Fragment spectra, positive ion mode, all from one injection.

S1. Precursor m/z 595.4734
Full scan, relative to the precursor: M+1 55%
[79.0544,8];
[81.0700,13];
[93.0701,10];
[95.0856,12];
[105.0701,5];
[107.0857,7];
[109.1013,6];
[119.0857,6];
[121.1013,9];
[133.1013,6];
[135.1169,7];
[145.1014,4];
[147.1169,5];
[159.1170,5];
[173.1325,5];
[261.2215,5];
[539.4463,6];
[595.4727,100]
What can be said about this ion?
Ion formula C39H63O4+; adduct and structure open. Likely class: Glycerolipids. Observed at 3.9 min. Energy setting: 30.
Peak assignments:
  79.0544 C6H7+
  81.0700 C6H9+
  93.0701 C7H9+
  95.0856 C7H11+
  105.0701 C8H9+
  107.0857 C8H11+
  109.1013 C8H13+
  119.0857 C9H11+
  121.1013 C9H13+
  133.1013 C10H13+
  135.1169 C10H15+
  145.1014 C11H13+
  147.1169 C11H15+
  159.1170 C12H15+
  173.1325 C13H17+
  261.2215 C18H29O+
  539.4463 C36H59O3+
  595.4727 C39H63O4+ precursor

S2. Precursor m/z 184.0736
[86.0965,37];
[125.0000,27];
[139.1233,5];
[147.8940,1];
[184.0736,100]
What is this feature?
Ion formula C5H15NO4P+; adduct and structure open. Observed at 3.9 min. Energy setting: 30.
Peak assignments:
  86.0965 C5H12N+
  125.0000 C2H6O4P+
  184.0736 C5H15NO4P+ precursor

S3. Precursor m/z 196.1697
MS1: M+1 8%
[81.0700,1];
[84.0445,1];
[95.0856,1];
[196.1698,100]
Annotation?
Ion formula C12H22NO+; adduct and structure open. Observed at 3.9 min. Energy setting: 30.
Peak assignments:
  81.0700 C6H9+
  84.0445 C4H6NO+
  95.0856 C7H11+
  196.1698 C12H22NO+ precursor

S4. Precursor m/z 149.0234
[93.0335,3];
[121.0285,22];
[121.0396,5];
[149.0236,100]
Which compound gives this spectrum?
Ion formula C8H5O3+; adduct and structure open. May be an in-source fragment. Observed at 3.9 min. Energy setting: 30.
Peak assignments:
  93.0335 C6H5O+
  121.0285 C7H5O2+
  149.0236 C8H5O3+ precursor

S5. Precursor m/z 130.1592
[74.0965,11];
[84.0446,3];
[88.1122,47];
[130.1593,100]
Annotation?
Ion formula C8H20N+; adduct and structure open. Observed at 3.9 min. Energy setting: 30.
Peak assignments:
  74.0965 C4H12N+
  88.1122 C5H14N+
  130.1593 C8H20N+ precursor

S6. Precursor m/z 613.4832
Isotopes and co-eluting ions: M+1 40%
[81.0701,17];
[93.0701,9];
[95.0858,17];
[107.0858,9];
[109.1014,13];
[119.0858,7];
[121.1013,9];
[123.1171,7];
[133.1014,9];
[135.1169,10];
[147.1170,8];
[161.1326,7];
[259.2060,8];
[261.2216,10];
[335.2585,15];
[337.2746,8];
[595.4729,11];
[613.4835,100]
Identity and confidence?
Ion formula C39H65O5+; adduct and structure open. Observed at 4.0 min. Energy setting: 30.
Peak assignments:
  81.0701 C6H9+
  93.0701 C7H9+
  95.0858 C7H11+
  107.0858 C8H11+
  109.1014 C8H13+
  119.0858 C9H11+
  121.1013 C9H13+
  123.1171 C9H15+
  133.1014 C10H13+
  135.1169 C10H15+
  147.1170 C11H15+
  161.1326 C12H17+
  259.2060 C18H27O+
  261.2216 C18H29O+
  335.2585 C21H35O3+
  337.2746 C21H37O3+
  595.4729 C39H63O4+
  613.4835 C39H65O5+ precursor

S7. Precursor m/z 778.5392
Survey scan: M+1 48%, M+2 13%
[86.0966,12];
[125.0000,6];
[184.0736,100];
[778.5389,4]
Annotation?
C44H77NO8P+; most likely C44H76NO8P as [M+H]+. No structure assigned. Observed at 4.0 min. Energy setting: 30.
Peak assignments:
  86.0966 C5H12N+
  125.0000 C2H6O4P+
  184.0736 C5H15NO4P+
  778.5389 C44H77NO8P+ precursor

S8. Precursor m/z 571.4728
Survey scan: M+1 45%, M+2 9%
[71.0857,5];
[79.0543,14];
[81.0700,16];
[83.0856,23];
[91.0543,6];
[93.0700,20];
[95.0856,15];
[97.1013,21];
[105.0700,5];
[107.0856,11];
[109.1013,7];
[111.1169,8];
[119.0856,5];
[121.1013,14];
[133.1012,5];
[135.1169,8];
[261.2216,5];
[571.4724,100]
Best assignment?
Ion formula C37H63O4+; adduct and structure open. Likely class: Glycerolipids. Observed at 4.0 min. Energy setting: 30.
Peak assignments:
  71.0857 C5H11+
  79.0543 C6H7+
  81.0700 C6H9+
  83.0856 C6H11+
  91.0543 C7H7+
  93.0700 C7H9+
  95.0856 C7H11+
  97.1013 C7H13+
  105.0700 C8H9+
  107.0856 C8H11+
  109.1013 C8H13+
  111.1169 C8H15+
  119.0856 C9H11+
  121.1013 C9H13+
  133.1012 C10H13+
  135.1169 C10H15+
  261.2216 C18H29O+
  571.4724 C37H63O4+ precursor

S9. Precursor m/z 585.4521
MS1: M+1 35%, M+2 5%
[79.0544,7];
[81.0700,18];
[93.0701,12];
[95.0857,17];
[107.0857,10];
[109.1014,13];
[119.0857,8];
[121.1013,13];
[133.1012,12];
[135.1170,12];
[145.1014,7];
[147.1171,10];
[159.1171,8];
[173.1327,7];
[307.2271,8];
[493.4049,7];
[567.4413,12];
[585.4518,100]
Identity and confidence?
Ion formula C37H61O5+; adduct and structure open. Observed at 4.0 min. Energy setting: 30.
Peak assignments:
  79.0544 C6H7+
  81.0700 C6H9+
  93.0701 C7H9+
  95.0857 C7H11+
  107.0857 C8H11+
  109.1014 C8H13+
  119.0857 C9H11+
  121.1013 C9H13+
  133.1012 C10H13+
  135.1170 C10H15+
  145.1014 C11H13+
  147.1171 C11H15+
  159.1171 C12H15+
  173.1327 C13H17+
  307.2271 C19H31O3+
  493.4049 C34H53O2+
  567.4413 C37H59O4+
  585.4518 C37H61O5+ precursor

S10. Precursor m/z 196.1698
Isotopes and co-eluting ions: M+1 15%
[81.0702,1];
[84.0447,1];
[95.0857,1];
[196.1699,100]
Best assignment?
Ion formula C12H22NO+; adduct and structure open. Observed at 4.0 min. Energy setting: 30.
Peak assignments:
  81.0702 C6H9+
  84.0447 C4H6NO+
  95.0857 C7H11+
  196.1699 C12H22NO+ precursor

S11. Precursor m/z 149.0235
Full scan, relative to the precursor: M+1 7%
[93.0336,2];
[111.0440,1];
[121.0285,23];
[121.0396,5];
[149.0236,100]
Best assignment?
Ion formula C8H5O3+; adduct and structure open. May be an in-source fragment. Observed at 4.0 min. Energy setting: 30.
Peak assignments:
  93.0336 C6H5O+
  121.0285 C7H5O2+
  149.0236 C8H5O3+ precursor

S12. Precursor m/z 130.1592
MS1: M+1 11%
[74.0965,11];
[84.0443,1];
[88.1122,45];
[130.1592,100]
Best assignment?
Ion formula C8H20N+; adduct and structure open. Likely class: Organonitrogen compounds. Observed at 4.0 min. Energy setting: 30.
Peak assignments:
  74.0965 C4H12N+
  88.1122 C5H14N+
  130.1592 C8H20N+ precursor

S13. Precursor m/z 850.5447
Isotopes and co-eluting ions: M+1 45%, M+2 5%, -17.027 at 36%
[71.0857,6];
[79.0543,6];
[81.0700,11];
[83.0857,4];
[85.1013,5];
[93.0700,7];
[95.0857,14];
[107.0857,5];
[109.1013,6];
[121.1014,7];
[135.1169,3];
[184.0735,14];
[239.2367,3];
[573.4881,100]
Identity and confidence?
phosphatidylinositol; PI 34:3; C43H77O13P; [M+NH4]+. Observed at 4.0 min. Energy setting: 30.
Peak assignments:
  71.0857 C5H11+
  79.0543 C6H7+
  81.0700 C6H9+
  83.0857 C6H11+
  85.1013 C6H13+
  93.0700 C7H9+
  95.0857 C7H11+
  107.0857 C8H11+
  109.1013 C8H13+
  121.1014 C9H13+
  573.4881 C37H65O4+

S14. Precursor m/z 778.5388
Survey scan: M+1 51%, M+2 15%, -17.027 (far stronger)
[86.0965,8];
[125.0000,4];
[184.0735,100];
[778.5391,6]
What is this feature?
C44H77NO8P+; most likely C44H76NO8P as [M+H]+. No structure assigned. Observed at 4.0 min. Energy setting: 30.
Peak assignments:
  86.0965 C5H12N+
  125.0000 C2H6O4P+
  184.0735 C5H15NO4P+
  778.5391 C44H77NO8P+ precursor

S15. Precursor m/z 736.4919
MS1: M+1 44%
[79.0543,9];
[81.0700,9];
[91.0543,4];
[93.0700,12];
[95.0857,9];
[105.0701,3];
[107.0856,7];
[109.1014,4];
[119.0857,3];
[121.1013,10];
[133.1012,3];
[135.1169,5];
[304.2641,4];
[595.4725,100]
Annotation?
phosphatidylethanolamine; PE 36:6; C41H70NO8P; [M+H]+. Only the total of carbons and double bonds is known. Observed at 4.0 min. Energy setting: 30.
Peak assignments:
  79.0543 C6H7+
  81.0700 C6H9+
  91.0543 C7H7+
  93.0700 C7H9+
  95.0857 C7H11+
  107.0856 C8H11+
  109.1014 C8H13+
  121.1013 C9H13+
  135.1169 C10H15+
  595.4725 C39H63O4+

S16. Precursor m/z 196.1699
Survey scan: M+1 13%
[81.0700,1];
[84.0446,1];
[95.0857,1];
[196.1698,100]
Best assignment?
Ion formula C12H22NO+; adduct and structure open. Observed at 4.0 min. Energy setting: 30.
Peak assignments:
  81.0700 C6H9+
  84.0446 C4H6NO+
  95.0857 C7H11+
  196.1698 C12H22NO+ precursor

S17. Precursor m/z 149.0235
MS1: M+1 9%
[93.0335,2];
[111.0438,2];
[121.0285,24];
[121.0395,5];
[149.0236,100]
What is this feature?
Ion formula C8H5O3+; adduct and structure open. Observed at 4.0 min. Energy setting: 30.
Peak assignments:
  93.0335 C6H5O+
  121.0285 C7H5O2+
  149.0236 C8H5O3+ precursor

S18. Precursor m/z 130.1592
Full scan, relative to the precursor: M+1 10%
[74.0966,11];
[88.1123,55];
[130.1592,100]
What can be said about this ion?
Ion formula C8H20N+; adduct and structure open. Observed at 4.0 min. Energy setting: 30.
Peak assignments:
  74.0966 C4H12N+
  88.1123 C5H14N+
  130.1592 C8H20N+ precursor

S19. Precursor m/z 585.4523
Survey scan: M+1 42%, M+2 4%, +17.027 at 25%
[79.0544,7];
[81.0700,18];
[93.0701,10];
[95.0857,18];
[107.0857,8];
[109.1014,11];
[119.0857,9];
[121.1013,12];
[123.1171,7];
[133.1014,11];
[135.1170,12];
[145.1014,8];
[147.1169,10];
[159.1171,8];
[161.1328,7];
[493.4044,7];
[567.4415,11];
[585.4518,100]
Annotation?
Ion formula C37H61O5+; adduct and structure open. Observed at 4.0 min. Energy setting: 30.
Peak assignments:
  79.0544 C6H7+
  81.0700 C6H9+
  93.0701 C7H9+
  95.0857 C7H11+
  107.0857 C8H11+
  109.1014 C8H13+
  119.0857 C9H11+
  121.1013 C9H13+
  123.1171 C9H15+
  133.1014 C10H13+
  135.1170 C10H15+
  145.1014 C11H13+
  147.1169 C11H15+
  159.1171 C12H15+
  161.1328 C12H17+
  493.4044 C34H53O2+
  567.4415 C37H59O4+
  585.4518 C37H61O5+ precursor

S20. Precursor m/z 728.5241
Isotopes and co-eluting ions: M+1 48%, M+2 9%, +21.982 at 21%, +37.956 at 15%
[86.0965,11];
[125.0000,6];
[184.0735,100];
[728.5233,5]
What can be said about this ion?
Lipid PC 32:3 (C40H74NO8P, [M+H]+); chains and positions are not fixed. Observed at 4.0 min. Energy setting: 30.
Peak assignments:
  86.0965 C5H12N+
  125.0000 C2H6O4P+
  184.0735 C5H15NO4P+
  728.5233 C40H75NO8P+ precursor

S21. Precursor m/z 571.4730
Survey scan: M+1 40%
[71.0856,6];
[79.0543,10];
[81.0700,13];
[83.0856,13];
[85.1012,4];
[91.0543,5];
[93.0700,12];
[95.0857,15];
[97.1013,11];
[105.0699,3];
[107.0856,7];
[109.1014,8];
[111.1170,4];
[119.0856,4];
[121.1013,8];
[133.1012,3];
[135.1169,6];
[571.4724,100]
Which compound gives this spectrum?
Ion formula C37H63O4+; adduct and structure open. Observed at 4.0 min. Energy setting: 30.
Peak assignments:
  71.0856 C5H11+
  79.0543 C6H7+
  81.0700 C6H9+
  83.0856 C6H11+
  85.1012 C6H13+
  91.0543 C7H7+
  93.0700 C7H9+
  95.0857 C7H11+
  97.1013 C7H13+
  105.0699 C8H9+
  107.0856 C8H11+
  109.1014 C8H13+
  111.1170 C8H15+
  119.0856 C9H11+
  121.1013 C9H13+
  133.1012 C10H13+
  135.1169 C10H15+
  571.4724 C37H63O4+ precursor

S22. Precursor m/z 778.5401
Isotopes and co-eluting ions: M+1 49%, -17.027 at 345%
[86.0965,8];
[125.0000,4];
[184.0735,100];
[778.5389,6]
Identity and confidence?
Level 3: PC 36:6 | C44H76NO8P | [M+H]+. Observed at 4.0 min. Energy setting: 30.
Peak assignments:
  86.0965 C5H12N+
  125.0000 C2H6O4P+
  184.0735 C5H15NO4P+
  778.5389 C44H77NO8P+ precursor

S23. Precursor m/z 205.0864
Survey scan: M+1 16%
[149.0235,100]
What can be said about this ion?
Ion formula C12H13O3+; adduct and structure open. May be an in-source fragment. Observed at 4.1 min. Energy setting: 30.
Peak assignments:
  149.0235 C8H5O3+

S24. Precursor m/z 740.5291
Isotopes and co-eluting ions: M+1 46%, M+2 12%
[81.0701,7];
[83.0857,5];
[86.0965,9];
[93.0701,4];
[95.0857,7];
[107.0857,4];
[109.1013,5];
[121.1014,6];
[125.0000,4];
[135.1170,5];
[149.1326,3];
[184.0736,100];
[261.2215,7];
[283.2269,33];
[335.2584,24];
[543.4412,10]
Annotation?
monogalactosyldiacylglycerol; MGDG 14:1_18:3; C41H70O10; [M+NH4]+. Chain lengths come from the fragments; sn-positions and double-bond positions are open. Observed at 4.1 min. Energy setting: 30.
Peak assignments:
  81.0701 C6H9+
  83.0857 C6H11+
  95.0857 C7H11+
  109.1013 C8H13+
  121.1014 C9H13+
  135.1170 C10H15+
  261.2215 C18H29O+
  283.2269 C17H31O3+
  335.2584 C21H35O3+
  543.4412 C35H59O4+

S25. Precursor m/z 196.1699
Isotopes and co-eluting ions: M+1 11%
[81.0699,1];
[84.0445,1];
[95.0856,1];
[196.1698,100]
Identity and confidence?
Ion formula C12H22NO+; adduct and structure open. Observed at 4.1 min. Energy setting: 30.
Peak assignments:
  81.0699 C6H9+
  84.0445 C4H6NO+
  95.0856 C7H11+
  196.1698 C12H22NO+ precursor

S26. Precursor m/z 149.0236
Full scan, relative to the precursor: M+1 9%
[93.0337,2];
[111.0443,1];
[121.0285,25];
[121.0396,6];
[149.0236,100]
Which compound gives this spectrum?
Ion formula C8H5O3+; adduct and structure open. Observed at 4.1 min. Energy setting: 30.
Peak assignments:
  93.0337 C6H5O+
  121.0285 C7H5O2+
  149.0236 C8H5O3+ precursor

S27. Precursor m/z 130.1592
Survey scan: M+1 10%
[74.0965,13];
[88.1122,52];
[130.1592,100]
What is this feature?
Ion formula C8H20N+; adduct and structure open. Likely class: Organonitrogen compounds. Observed at 4.1 min. Energy setting: 30.
Peak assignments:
  74.0965 C4H12N+
  88.1122 C5H14N+
  130.1592 C8H20N+ precursor

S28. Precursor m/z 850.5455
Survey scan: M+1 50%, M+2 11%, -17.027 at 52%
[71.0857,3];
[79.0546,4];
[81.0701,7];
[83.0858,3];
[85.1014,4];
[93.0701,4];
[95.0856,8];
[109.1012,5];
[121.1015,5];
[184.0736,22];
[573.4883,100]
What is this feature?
Ion formula C43H81NO13P+; adduct and structure open. Observed at 4.1 min. Energy setting: 30.
Peak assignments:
  79.0546 C6H7+
  81.0701 C6H9+
  85.1014 C6H13+
  93.0701 C7H9+
  95.0856 C7H11+
  109.1012 C8H13+
  121.1015 C9H13+
  184.0736 C5H15NO4P+
  573.4883 C37H65O4+

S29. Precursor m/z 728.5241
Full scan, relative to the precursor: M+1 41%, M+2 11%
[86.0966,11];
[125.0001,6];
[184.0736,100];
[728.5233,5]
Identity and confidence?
Lipid PC 32:3 (C40H74NO8P, [M+H]+); chains and positions are not fixed. Observed at 4.1 min. Energy setting: 30.
Peak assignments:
  86.0966 C5H12N+
  125.0001 C2H6O4P+
  184.0736 C5H15NO4P+
  728.5233 C40H75NO8P+ precursor

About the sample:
Source: Arabidopsis thaliana
Acquired on: Thermo Q Exactive HF hybrid Orbitrap
Method: lipidomics, CSH C18, positive mode
Material: plant tissue
Title: Arabidopsis Nit1 knockout metabolomics
Accession: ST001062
